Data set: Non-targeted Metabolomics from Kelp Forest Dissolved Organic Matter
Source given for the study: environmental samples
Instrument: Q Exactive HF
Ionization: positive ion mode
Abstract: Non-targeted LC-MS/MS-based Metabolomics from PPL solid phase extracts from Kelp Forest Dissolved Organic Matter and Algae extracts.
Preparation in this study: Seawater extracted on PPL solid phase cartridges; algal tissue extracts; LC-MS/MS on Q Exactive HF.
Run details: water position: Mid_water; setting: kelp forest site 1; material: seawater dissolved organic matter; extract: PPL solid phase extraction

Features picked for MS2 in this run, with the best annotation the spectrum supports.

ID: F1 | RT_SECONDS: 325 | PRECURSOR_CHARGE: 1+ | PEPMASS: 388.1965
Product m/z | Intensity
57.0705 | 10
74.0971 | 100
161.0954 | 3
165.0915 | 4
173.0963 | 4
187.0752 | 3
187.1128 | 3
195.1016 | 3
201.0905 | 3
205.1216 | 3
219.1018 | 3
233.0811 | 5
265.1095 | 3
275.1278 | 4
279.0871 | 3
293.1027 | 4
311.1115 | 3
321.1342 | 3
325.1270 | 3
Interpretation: Unassigned.

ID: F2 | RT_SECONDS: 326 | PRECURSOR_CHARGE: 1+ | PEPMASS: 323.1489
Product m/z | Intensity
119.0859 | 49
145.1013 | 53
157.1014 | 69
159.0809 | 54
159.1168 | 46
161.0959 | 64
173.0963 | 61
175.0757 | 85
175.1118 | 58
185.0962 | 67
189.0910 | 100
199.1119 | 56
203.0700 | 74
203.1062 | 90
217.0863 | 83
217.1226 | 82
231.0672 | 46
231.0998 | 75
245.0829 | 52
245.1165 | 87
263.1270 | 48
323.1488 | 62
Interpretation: C17H23O6+; most likely C17H22O6 as [M+H]+. No structure assigned.
Fragment ions: 119.0859 = C9H11+; 145.1013 = C11H13+; 157.1014 = C12H13+; 159.0809 = C11H11O+; 159.1168 = C12H15+; 161.0959 = C11H13O+; 173.0963 = C12H13O+; 175.0757 = C11H11O2+; 175.1118 = C12H15O+; 185.0962 = C13H13O+; 189.0910 = C12H13O2+; 199.1119 = C14H15O+; 203.0700 = C12H11O3+; 203.1062 = C13H15O2+; 217.0863 = C13H13O3+; 217.1226 = C14H17O2+; 323.1488 = C17H23O6+ precursor

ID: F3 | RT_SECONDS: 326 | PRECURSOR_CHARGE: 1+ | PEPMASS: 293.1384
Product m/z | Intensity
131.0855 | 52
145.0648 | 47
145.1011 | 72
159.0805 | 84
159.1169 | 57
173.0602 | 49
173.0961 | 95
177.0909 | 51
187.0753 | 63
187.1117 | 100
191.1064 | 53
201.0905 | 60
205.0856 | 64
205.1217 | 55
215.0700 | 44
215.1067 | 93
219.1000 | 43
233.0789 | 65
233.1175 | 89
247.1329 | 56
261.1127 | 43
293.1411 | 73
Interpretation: Unassigned.
